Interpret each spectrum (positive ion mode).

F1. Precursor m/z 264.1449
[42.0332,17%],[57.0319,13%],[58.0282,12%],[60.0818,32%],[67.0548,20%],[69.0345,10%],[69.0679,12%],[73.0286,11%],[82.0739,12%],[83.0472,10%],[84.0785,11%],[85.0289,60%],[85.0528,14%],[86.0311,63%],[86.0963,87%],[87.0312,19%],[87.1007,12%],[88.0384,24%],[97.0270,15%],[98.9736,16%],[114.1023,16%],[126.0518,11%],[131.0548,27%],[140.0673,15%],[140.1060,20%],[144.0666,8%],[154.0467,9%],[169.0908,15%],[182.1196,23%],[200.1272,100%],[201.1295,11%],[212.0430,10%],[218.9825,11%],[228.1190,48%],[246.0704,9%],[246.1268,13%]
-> Level 3: CAR 4:0;O2 | C11H21NO6 | [M+H]+. Only the carbons, unsaturation and extra oxygens of the chain are known.
Peak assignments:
42.0332 C2H4N+
58.0282 C2H4NO+
67.0548 C5H7+
73.0286 C3H5O2+
85.0289 C4H5O2+
86.0963 C5H12N+
88.0384 C3H6NO2+
140.1060 C8H14NO+
200.1272 C10H18NO3+ (CH2O2 + H2O lost)

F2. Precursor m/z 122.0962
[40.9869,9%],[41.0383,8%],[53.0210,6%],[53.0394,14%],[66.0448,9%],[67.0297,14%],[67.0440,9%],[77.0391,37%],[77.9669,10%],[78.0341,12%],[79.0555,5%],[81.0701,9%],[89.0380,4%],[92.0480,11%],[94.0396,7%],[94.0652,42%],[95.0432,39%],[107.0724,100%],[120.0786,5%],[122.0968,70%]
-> C8H12N+; most likely C8H11N as [M+H]+. No structure assigned.
Peak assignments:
41.0383 C3H5+ (C5H7N lost)
53.0394 C4H5+ (C4H7N lost)
77.0391 C6H5+ (C2H7N lost)
78.0341 C5H4N+ (C3H8 lost)
81.0701 C6H9+ (C2H3N lost)
94.0652 C6H8N+ (C2H4 lost)
107.0724 C7H9N+•
122.0968 precursor
Chance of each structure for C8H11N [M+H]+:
5-Ethyl-2-methylpyridine, CCc1ccc(C)nc1 (23%)
2,4,6-Trimethylpyridine, Cc1cc(C)nc(C)c1 (11%)
2-Ethyl-5-methylpyridine, CCc1ccc(C)cn1 (3%)
something else (63%)

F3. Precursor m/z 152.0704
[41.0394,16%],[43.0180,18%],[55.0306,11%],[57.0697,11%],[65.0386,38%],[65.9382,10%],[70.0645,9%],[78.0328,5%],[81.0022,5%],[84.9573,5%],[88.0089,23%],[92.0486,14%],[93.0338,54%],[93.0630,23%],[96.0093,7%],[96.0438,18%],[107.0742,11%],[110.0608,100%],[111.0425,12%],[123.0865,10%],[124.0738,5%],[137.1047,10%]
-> C8H10NO2+; most likely C8H9NO2 as [M+H]+. No structure assigned.
Peak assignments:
41.0394 C3H5+
43.0180 C2H3O+
65.0386 C5H5+ (C3H5NO2 lost)
70.0645 C4H8N+ (C4H2O2 lost)
78.0328 C5H4N+ (C3H6O2 lost)
92.0486 C6H6N+ (C2H4O2 lost)
93.0338 C6H5O+ (C2H5NO lost)
96.0438 C5H6NO+ (C3H4O lost)
110.0608 C6H8NO+ (C2H2O lost)
Chance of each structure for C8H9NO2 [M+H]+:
Acetaminophen, CC(=O)Nc1ccc(O)cc1 (25%)
N-[(E)-2-(furan-3-yl)ethenyl]acetamide, CC(=O)NC=Cc1ccoc1 (18%)
3-Acetamidophenol, CC(=O)Nc1cccc(O)c1 (8%)
something else (49%)

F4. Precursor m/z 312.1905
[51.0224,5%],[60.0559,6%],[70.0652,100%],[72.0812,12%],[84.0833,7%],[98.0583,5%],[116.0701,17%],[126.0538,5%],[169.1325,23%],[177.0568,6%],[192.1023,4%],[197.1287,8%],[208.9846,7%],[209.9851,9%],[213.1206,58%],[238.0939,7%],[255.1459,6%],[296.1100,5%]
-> Val-pro-pro, CC(C)C(N)C(=O)N1CCCC1C(=O)N1CCCC1C(=O)O or a close isomer (C15H25N3O4, [M+H]+). Likely class: Polypeptides.
Peak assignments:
51.0224 C4H3+
70.0652 C4H8N+
72.0812 C4H10N+
116.0701 C5H10NO2+
126.0538 C6H8NO2+
169.1325 C9H17N2O+
192.1023 C11H14NO2+
197.1287 C10H17N2O2+
Chance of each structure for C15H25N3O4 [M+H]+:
Val-pro-pro, CC(C)C(N)C(=O)N1CCCC1C(=O)N1CCCC1C(=O)O (95%)
something else (5%)

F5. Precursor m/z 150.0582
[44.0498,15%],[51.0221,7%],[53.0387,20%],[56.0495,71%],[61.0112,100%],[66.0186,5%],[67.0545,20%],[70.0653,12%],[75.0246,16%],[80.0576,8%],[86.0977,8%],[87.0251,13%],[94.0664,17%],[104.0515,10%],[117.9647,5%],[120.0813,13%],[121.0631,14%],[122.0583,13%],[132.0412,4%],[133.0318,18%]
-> C5H12NO2S+; most likely C5H11NO2S as [M+H]+. No structure assigned.
Peak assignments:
44.0498 C2H6N+
51.0221 C4H3+ (CH9NO2S lost)
53.0387 C4H5+ (CH7NO2S lost)
56.0495 C3H6N+ (C2H6O2S lost)
61.0112 C2H5S+ (C3H7NO2 lost)
67.0545 C5H7+ (H5NO2S lost)
70.0653 C4H8N+ (CH4O2S lost)
133.0318 C5H9O2S+ (NH3 lost)
Chance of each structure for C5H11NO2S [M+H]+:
Methionine, CSCCC(N)C(=O)O (43%)
something else (57%)

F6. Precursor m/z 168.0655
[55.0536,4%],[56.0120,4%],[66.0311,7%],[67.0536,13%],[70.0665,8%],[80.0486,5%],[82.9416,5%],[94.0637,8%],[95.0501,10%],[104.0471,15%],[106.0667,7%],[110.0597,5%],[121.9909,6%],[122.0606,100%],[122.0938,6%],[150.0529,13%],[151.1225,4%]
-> C8H10NO3+; most likely C8H9NO3 as [M+H]+. No structure assigned.
Peak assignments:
55.0536 C4H7+
67.0536 C5H7+
80.0486 C5H6N+ (C3H4O3 lost)
110.0597 C6H8NO+ (C2H2O2 lost)
122.0606 C7H8NO+ (CH2O2 lost)

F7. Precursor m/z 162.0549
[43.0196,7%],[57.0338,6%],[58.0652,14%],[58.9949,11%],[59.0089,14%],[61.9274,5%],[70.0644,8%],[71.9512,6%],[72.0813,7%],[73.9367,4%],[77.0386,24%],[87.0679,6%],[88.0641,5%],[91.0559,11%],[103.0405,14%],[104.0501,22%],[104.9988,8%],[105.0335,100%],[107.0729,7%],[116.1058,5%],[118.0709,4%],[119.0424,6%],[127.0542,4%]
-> C9H8NO2+; most likely C9H7NO2 as [M+H]+. No structure assigned.
Peak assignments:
57.0338 C3H5O+
77.0386 C6H5+ (C3H3NO2 lost)
103.0405 C7H5N+•
104.0501 C7H6N+ (C2H2O2 lost)
105.0335 C7H5O+ (C2H3NO lost)

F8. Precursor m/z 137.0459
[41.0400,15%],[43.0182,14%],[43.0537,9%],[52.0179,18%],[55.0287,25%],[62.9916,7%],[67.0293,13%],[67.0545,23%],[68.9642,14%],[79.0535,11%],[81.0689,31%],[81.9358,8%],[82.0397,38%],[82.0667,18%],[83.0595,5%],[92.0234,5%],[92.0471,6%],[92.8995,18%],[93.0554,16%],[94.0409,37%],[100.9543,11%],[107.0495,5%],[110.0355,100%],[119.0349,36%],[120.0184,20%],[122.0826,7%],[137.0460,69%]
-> C5H5N4O+; most likely C5H4N4O as [M+H]+. No structure assigned.
Peak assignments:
43.0182 C2H3O+ (C3H2N4 lost)
52.0179 C3H2N+ (C2H3N3O lost)
55.0287 C2H3N2+ (C3H2N2O lost)
67.0293 C3H3N2+ (C2H2N2O lost)
82.0397 C3H4N3+ (C2HNO lost)
92.0234 C4H2N3+ (CH3NO lost)
110.0355 C4H4N3O+ (HCN lost)
119.0349 C5H3N4+ (H2O lost)
137.0460 precursor
Chance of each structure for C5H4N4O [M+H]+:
Hypoxanthine, Oc1ncnc2nc[nH]c12 (10%)
Allopurinol, Oc1ncnc2n[nH]cc12 (7%)
something else (83%)

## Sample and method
Sample origin: Homo sapiens
Mass spectrometer: 6545 Q-TOF LC/MS
Dataset: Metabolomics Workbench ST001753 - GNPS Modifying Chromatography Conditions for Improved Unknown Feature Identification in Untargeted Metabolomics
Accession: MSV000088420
